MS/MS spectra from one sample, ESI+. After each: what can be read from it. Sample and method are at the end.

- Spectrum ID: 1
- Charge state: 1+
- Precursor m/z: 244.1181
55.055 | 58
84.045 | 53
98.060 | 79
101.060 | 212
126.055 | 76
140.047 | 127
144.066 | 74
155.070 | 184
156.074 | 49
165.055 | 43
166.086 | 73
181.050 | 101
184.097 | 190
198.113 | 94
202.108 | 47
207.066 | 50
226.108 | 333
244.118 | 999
Ion formula C11H18NO5+; adduct and structure open. It comes off at 85 s.
Possible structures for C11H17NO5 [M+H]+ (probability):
  CC(C)C(NC(=O)CC=CCC(=O)O)C(=O)O (in silico) (0.07)
  2-(cyclobutanecarbonylamino)hexanedioic acid, O=C(O)CCCC(NC(=O)C1CCC1)C(=O)O (0.05)
  none of these (0.88)
Peak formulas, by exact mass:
  244.118 = C11H18NO5+ precursor
  226.108 = C11H16NO4+ loss of H2O
  202.108 = C9H16NO4+ loss of C2H2O
  198.113 = C10H16NO3+ loss of CH2O2
  184.097 = C9H14NO3+ loss of C2H4O2
  181.050 = C9H9O4+ loss of C2H9NO
  166.086 = C9H12NO2+ loss of C2H6O3
  165.055 = C9H9O3+ loss of C2H9NO2
  155.070 = C8H11O3+ loss of C3H7NO2
  144.066 = C6H10NO3+ loss of C5H8O2
  140.047 = C7H8O3+•
  126.055 = C6H8NO2+ loss of C5H10O3
  101.060 = C5H9O2+ loss of C6H9NO3
  98.060 = C5H8NO+ loss of C6H10O4
  84.045 = C4H6NO+ loss of C7H12O4
  55.055 = C4H7+ loss of C7H11NO5

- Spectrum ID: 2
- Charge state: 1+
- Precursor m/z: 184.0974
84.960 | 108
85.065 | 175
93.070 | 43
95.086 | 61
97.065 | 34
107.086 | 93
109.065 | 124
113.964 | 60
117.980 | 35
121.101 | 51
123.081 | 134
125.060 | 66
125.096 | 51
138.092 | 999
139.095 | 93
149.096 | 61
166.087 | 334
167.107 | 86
Ion formula C9H14NO3+; adduct and structure open. May be an in-source fragment of scan 1. It comes off at 86 s.
Peak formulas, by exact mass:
  166.087 = C9H12NO2+ loss of H2O
  138.092 = C8H12NO+ loss of CH2O2
  125.096 = C8H13O+ loss of CHNO2
  125.060 = C7H9O2+ loss of C2H5NO
  123.081 = C8H11O+ loss of CH3NO2
  109.065 = C7H9O+ loss of C2H5NO2
  107.086 = C8H11+ loss of CH3NO3
  95.086 = C7H11+ loss of C2H3NO3
  93.070 = C7H9+ loss of C2H5NO3
  85.065 = C5H9O+ loss of C4H5NO2

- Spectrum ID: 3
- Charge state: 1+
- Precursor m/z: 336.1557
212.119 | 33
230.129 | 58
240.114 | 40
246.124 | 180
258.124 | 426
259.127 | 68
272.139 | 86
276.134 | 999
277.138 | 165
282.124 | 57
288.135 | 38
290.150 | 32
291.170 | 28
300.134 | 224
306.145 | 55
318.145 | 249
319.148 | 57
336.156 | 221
C16H22N3O5+; most likely C16H21N3O5 as [M+H]+. No structure assigned. It comes off at 86 s.
Peak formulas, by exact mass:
  336.156 = C16H22N3O5+ precursor
  318.145 = C16H20N3O4+ loss of H2O
  306.145 = C15H20N3O4+ loss of CH2O
  300.134 = C16H18N3O3+ loss of 2 H2O
  282.124 = C16H16N3O2+ loss of 3 H2O
  276.134 = C14H18N3O3+ loss of C2H4O2
  272.139 = C15H18N3O2+ loss of CH2O2 + H2O
  258.124 = C14H16N3O2+ loss of C2H6O3
  246.124 = C13H16N3O2+ loss of C3H6O3
  240.114 = C14H14N3O+ loss of C2H8O4
  230.129 = C13H16N3O+ loss of C3H6O4

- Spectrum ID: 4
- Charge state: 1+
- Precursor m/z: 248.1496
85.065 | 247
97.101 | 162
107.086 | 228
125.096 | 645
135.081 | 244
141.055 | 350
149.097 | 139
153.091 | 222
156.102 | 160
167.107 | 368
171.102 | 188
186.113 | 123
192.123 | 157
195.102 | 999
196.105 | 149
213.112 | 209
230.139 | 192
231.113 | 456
C11H22NO5+; most likely C11H18O5 as [M+NH4]+. No structure assigned. It comes off at 87 s.
Peak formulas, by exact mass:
  230.139 = C11H20NO4+ loss of H2O
  213.112 = C11H17O4+ loss of H2O + NH3
  195.102 = C11H15O3+ loss of 2 H2O + NH3
  192.123 = C8H18NO4+ loss of C3H4O
  186.113 = C9H16NO3+ loss of C2H6O2
  171.102 = C9H15O3+ loss of C2H7NO2
  167.107 = C10H15O2+ loss of CH7NO3
  156.102 = C8H14NO2+ loss of C3H8O3
  153.091 = C9H13O2+ loss of C2H9NO3
  149.097 = C10H13O+ loss of CH9NO4
  135.081 = C9H11O+ loss of C2H11NO4
  125.096 = C8H13O+ loss of C3H9NO4
  107.086 = C8H11+ loss of C3H11NO5
  97.101 = C7H13+ loss of C4H9NO5
  85.065 = C5H9O+ loss of C6H13NO4

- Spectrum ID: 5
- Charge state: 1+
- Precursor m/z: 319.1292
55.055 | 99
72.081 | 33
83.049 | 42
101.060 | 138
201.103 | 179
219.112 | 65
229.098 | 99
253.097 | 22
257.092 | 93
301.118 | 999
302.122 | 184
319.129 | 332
Best ion formula, uncertain: C16H19N2O5+. It comes off at 88 s.
Possible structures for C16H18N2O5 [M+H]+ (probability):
  OCc1cc2c([nH]c3ccccc32)c(C(O)C(O)C(O)CO)n1 (0.06)
  1-(1H-perimidin-2-yl)pentane-1,2,3,4,5-pentol, OCC(O)C(O)C(O)C(O)C1=Nc2cccc3cccc(c23)N1 (0.05)
  none of these (0.89)
Peak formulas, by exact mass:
  319.129 = C16H19N2O5+ precursor
  301.118 = C16H17N2O4+ loss of H2O
  257.092 = C14H13N2O3+ loss of C2H6O2
  229.098 = C13H13N2O2+ loss of C3H6O3
  219.112 = C12H15N2O2+ loss of C4H4O3
  201.103 = C12H13N2O+ loss of C4H6O4
  101.060 = C5H9O2+
  83.049 = C5H7O+
  55.055 = C4H7+

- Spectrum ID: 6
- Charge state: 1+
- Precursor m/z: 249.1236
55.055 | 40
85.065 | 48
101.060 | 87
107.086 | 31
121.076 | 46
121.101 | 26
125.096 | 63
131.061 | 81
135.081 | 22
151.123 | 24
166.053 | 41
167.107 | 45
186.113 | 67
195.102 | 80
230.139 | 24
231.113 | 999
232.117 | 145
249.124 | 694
Best ion formula, uncertain: C13H17N2O3+. It comes off at 89 s.
Peak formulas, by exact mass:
  249.124 = C13H17N2O3+ precursor
  231.113 = C13H15N2O2+ loss of H2O
  195.102 = C11H15O3+ loss of C2H2N2
  167.107 = C10H15O2+ loss of C3H2N2O
  131.061 = C8H7N2+ loss of C5H10O3
  125.096 = C8H13O+ loss of C5H4N2O2
  121.076 = C7H9N2+ loss of C6H8O3
  101.060 = C5H9O2+ loss of C8H8N2O
  85.065 = C5H9O+ loss of C8H8N2O2

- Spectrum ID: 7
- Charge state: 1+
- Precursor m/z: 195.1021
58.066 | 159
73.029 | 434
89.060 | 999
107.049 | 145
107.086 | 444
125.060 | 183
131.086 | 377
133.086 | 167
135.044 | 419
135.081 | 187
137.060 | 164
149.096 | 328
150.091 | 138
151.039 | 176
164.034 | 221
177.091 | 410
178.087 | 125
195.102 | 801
Ion formula C11H15O3+; adduct and structure open. It comes off at 90 s.
Peak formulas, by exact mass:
  195.102 = C11H15O3+ precursor
  177.091 = C11H13O2+ loss of H2O
  151.039 = C8H7O3+ loss of C3H8
  149.096 = C10H13O+ loss of CH2O2
  137.060 = C8H9O2+ loss of C3H6O
  135.081 = C9H11O+ loss of C2H4O2
  135.044 = C8H7O2+ loss of C3H8O
  131.086 = C10H11+ loss of CH2O2 + H2O
  125.060 = C7H9O2+ loss of C4H6O
  107.086 = C8H11+ loss of C3H4O3
  107.049 = C7H7O+ loss of C4H8O2
  73.029 = C3H5O2+ loss of C8H10O

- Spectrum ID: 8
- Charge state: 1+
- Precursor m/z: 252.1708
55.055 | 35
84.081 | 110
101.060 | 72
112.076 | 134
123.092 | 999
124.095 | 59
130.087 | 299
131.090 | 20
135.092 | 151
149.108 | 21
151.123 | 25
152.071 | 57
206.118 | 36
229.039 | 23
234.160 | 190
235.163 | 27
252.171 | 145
Ion formula C13H22N3O2+; adduct and structure open. It comes off at 93 s.
Peak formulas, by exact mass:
  252.171 = C13H22N3O2+ precursor
  234.160 = C13H20N3O+ loss of H2O
  152.071 = C8H10NO2+ loss of C5H12N2
  135.092 = C8H11N2+ loss of C5H11NO2
  130.087 = C6H12NO2+ loss of C7H10N2
  123.092 = C7H11N2+ loss of C6H11NO2
  112.076 = C6H10NO+ loss of C7H12N2O
  101.060 = C5H9O2+ loss of C8H13N3
  84.081 = C5H10N+ loss of C8H12N2O2

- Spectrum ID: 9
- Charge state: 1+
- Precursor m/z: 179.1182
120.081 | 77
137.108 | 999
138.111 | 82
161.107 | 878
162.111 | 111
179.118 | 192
Ion formula C10H15N2O+; adduct and structure open. Likely class: Benzene and substituted derivatives. It comes off at 98 s.
Peak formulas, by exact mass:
  179.118 = C10H15N2O+ precursor
  161.107 = C10H13N2+ loss of H2O
  137.108 = C8H13N2+ loss of C2H2O
  120.081 = C8H10N+ loss of C2H5NO

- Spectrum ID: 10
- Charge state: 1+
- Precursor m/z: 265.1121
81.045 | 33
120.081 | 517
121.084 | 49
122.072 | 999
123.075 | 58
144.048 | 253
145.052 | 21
Ion formula C12H17N4OS+; adduct and structure open. Likely class: Diazines. It comes off at 100 s.
Peak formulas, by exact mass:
  144.048 = C6H10NOS+ loss of C6H7N3
  122.072 = C6H8N3+ loss of C6H9NOS
  120.081 = C8H10N+ loss of C4H7N3OS

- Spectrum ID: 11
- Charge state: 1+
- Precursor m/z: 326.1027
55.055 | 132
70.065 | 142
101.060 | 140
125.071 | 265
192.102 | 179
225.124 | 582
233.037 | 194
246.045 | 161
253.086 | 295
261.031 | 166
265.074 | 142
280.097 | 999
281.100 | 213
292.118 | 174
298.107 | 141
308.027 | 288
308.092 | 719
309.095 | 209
C18H16NO5+; most likely C18H15NO5 as [M+H]+. No structure assigned. It comes off at 101 s.
Peak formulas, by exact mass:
  308.092 = C18H14NO4+ loss of H2O
  298.107 = C17H16NO4+ loss of CO
  280.097 = C17H14NO3+ loss of CH2O2
  265.074 = C16H11NO3+•
  253.086 = C16H13O3+ loss of C2H3NO2
  101.060 = C5H9O2+
  70.065 = C4H8N+
  55.055 = C4H7+

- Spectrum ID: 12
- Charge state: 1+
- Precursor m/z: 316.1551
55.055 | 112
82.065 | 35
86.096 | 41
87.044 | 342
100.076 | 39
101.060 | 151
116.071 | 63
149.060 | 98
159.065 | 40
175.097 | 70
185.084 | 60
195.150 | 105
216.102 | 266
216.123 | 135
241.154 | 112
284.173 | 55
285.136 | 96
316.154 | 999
Ion formula C18H22NO4+; adduct and structure open. It comes off at 104 s.
Peak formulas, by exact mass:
  316.154 = C18H22NO4+ precursor
  285.136 = C17H19NO3+•
  216.123 = C10H18NO4+ loss of C8H4
  216.102 = C13H14NO2+ loss of C5H8O2
  185.084 = C12H11NO+•
  175.097 = C8H15O4+ loss of C10H7N
  159.065 = C7H11O4+ loss of C11H11N
  149.060 = C9H9O2+ loss of C9H13NO2
  116.071 = C5H10NO2+
  101.060 = C5H9O2+
  100.076 = C5H10NO+
  87.044 = C4H7O2+
  86.096 = C5H12N+
  82.065 = C5H8N+
  55.055 = C4H7+

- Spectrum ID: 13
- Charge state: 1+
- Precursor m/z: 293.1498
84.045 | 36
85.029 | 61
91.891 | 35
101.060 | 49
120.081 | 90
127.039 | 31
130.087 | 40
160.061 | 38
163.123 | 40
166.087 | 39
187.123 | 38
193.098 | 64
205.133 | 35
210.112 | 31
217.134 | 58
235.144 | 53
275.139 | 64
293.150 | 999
C15H21N2O4+; most likely C15H20N2O4 as [M+H]+. No structure assigned. It comes off at 105 s.
Peak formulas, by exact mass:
  293.150 = C15H21N2O4+ precursor
  275.139 = C15H19N2O3+ loss of H2O
  235.144 = C13H19N2O2+ loss of C2H2O2
  217.134 = C13H17N2O+ loss of C2H4O3
  210.112 = C11H16NO3+ loss of C4H5NO
  205.133 = C12H17N2O+ loss of C3H4O3
  193.098 = C10H13N2O2+ loss of C5H8O2
  187.123 = C12H15N2+ loss of C3H6O4
  166.087 = C9H12NO2+ loss of C6H9NO2
  163.123 = C10H15N2+ loss of C5H6O4
  160.061 = C6H10NO4+ loss of C9H11N
  130.087 = C6H12NO2+ loss of C9H9NO2
  127.039 = C6H7O3+ loss of C9H14N2O
  120.081 = C8H10N+ loss of C7H11NO4
  101.060 = C5H9O2+ loss of C10H12N2O2
  85.029 = C4H5O2+
  84.045 = C4H6NO+

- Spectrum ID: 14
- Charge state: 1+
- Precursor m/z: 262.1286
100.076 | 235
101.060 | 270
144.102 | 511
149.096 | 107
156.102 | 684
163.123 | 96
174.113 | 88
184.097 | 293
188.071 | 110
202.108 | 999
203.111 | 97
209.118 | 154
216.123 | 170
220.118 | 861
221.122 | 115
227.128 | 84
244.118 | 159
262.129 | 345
C11H20NO6+; most likely C11H19NO6 as [M+H]+. No structure assigned. Likely class: Carboxylic acids and derivatives. It comes off at 106 s.
Peak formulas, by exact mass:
  262.129 = C11H20NO6+ precursor
  244.118 = C11H18NO5+ loss of H2O
  220.118 = C9H18NO5+ loss of C2H2O
  216.123 = C10H18NO4+ loss of CH2O2
  202.108 = C9H16NO4+ loss of C2H4O2
  184.097 = C9H14NO3+ loss of C2H6O3
  174.113 = C8H16NO3+ loss of C3H4O3
  156.102 = C8H14NO2+ loss of C3H6O4
  149.096 = C10H13O+ loss of CH7NO5
  144.102 = C7H14NO2+ loss of C4H6O4
  101.060 = C5H9O2+ loss of C6H11NO4
  100.076 = C5H10NO+ loss of C6H10O5

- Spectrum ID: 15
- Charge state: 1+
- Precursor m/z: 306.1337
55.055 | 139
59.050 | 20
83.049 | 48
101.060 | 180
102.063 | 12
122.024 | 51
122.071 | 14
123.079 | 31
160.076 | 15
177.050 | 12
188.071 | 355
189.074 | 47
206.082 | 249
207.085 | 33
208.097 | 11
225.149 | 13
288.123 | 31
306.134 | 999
Best ion formula, uncertain: C16H20NO5+. It comes off at 106 s.
Peak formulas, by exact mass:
  306.134 = C16H20NO5+ precursor
  288.123 = C16H18NO4+ loss of H2O
  206.082 = C11H12NO3+ loss of C5H8O2
  188.071 = C11H10NO2+ loss of C5H10O3
  160.076 = C10H10NO+ loss of C6H10O4
  122.024 = C6H4NO2+ loss of C10H16O3
  101.060 = C5H9O2+
  83.049 = C5H7O+
  59.050 = C3H7O+
  55.055 = C4H7+

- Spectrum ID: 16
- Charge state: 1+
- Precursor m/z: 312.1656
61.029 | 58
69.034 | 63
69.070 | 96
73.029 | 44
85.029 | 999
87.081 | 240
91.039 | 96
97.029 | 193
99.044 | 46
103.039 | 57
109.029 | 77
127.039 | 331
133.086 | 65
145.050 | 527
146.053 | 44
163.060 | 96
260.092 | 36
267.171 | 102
C12H26NO8+; most likely C12H22O8 as [M+NH4]+. No structure assigned. It comes off at 107 s.
Peak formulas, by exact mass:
  163.060 = C6H11O5+ loss of C6H15NO3
  145.050 = C6H9O4+ loss of C6H17NO4
  133.086 = C6H13O3+ loss of C6H13NO5
  127.039 = C6H7O3+ loss of C6H19NO5
  109.029 = C6H5O2+
  103.039 = C4H7O3+
  99.044 = C5H7O2+
  97.029 = C5H5O2+
  91.039 = C3H7O3+
  87.081 = C5H11O+
  85.029 = C4H5O2+
  73.029 = C3H5O2+
  69.070 = C5H9+
  69.034 = C4H5O+
  61.029 = C2H5O2+

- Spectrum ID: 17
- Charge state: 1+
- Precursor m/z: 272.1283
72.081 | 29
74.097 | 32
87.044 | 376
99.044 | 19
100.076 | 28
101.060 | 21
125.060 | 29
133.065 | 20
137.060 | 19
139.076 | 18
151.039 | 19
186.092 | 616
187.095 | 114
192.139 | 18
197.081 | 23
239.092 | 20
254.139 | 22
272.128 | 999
Ion formula C16H18NO3+; adduct and structure open. It comes off at 113 s.
Peak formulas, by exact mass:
  272.128 = C16H18NO3+ precursor
  186.092 = C12H12NO+ loss of C4H6O2
  125.060 = C7H9O2+ loss of C9H9NO
  100.076 = C5H10NO+ loss of C11H8O2
  87.044 = C4H7O2+ loss of C12H11NO
  74.097 = C4H12N+ loss of C12H6O3
  72.081 = C4H10N+

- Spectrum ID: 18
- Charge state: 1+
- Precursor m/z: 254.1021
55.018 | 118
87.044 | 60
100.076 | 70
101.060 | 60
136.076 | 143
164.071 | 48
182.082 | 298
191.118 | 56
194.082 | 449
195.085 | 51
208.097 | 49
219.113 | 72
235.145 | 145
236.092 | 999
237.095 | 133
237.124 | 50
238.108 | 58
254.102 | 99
C12H16NO5+; most likely C12H15NO5 as [M+H]+. No structure assigned. It comes off at 113 s.
Possible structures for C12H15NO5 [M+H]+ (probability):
  CC12C(=O)N(CCC(=O)O)C(=O)C1C1CCC2O1 (in silico) (0.08)
  O=C(O)CCN1C(=O)C2C3CC4C(OC1C42)C3O (0.05)
  O=C(O)CCC1C=CC2CCC(C(=O)O)N2C1=O (0.05)
  O=C(O)CCCN1C(=O)C2C3CCC(O3)C2C1=O (0.03)
  none of these (0.79)
Peak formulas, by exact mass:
  254.102 = C12H16NO5+ precursor
  236.092 = C12H14NO4+ loss of H2O
  208.097 = C11H14NO3+ loss of CH2O2
  194.082 = C10H12NO3+ loss of C2H4O2
  182.082 = C9H12NO3+ loss of C3H4O2
  164.071 = C9H10NO2+ loss of C3H6O3
  136.076 = C8H10NO+ loss of C4H6O4
  101.060 = C5H9O2+ loss of C7H7NO3
  100.076 = C5H10NO+ loss of C7H6O4
  87.044 = C4H7O2+ loss of C8H9NO3
  55.018 = C3H3O+ loss of C9H13NO4

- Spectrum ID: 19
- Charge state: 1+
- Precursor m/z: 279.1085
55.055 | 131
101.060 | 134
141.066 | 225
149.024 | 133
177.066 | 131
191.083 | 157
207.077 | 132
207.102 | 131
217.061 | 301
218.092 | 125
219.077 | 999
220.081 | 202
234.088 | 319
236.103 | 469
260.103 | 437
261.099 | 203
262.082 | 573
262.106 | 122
Ion formula C12H15N4O4+; adduct and structure open. It comes off at 114 s.
Peak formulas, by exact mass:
  262.082 = C12H12N3O4+ loss of NH3
  261.099 = C12H13N4O3+ loss of H2O
  236.103 = C11H14N3O3+ loss of HNCO
  234.088 = C11H12N3O3+ loss of CH3NO
  219.077 = C11H11N2O3+ loss of CH4N2O
  218.092 = C11H12N3O2+ loss of CH3NO2
  217.061 = C11H9N2O3+ loss of CH6N2O
  207.077 = C10H11N2O3+ loss of C2H4N2O
  191.083 = C10H11N2O2+ loss of C2H4N2O2
  177.066 = C9H9N2O2+ loss of C3H6N2O2
  149.024 = C8H5O3+ loss of C4H10N4O
  141.066 = C6H9N2O2+ loss of C6H6N2O2
  101.060 = C5H9O2+ loss of C7H6N4O2
  55.055 = C4H7+

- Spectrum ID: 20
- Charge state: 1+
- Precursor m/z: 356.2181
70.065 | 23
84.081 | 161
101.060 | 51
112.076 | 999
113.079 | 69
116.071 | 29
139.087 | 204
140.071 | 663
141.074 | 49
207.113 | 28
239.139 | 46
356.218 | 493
C17H30N3O5+; most likely C17H29N3O5 as [M+H]+. No structure assigned. It comes off at 114 s.
Peak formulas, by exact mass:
  356.218 = C17H30N3O5+ precursor
  239.139 = C12H19N2O3+ loss of C5H11NO2
  140.071 = C7H10NO2+
  139.087 = C7H11N2O+
  112.076 = C6H10NO+
  101.060 = C5H9O2+
  84.081 = C5H10N+

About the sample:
Species: Homo sapiens
Instrument: Q Exactive
Study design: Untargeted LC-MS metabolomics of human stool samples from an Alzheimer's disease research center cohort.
Run details: material: stool
Data set: U19 Stanford ADRC Samples
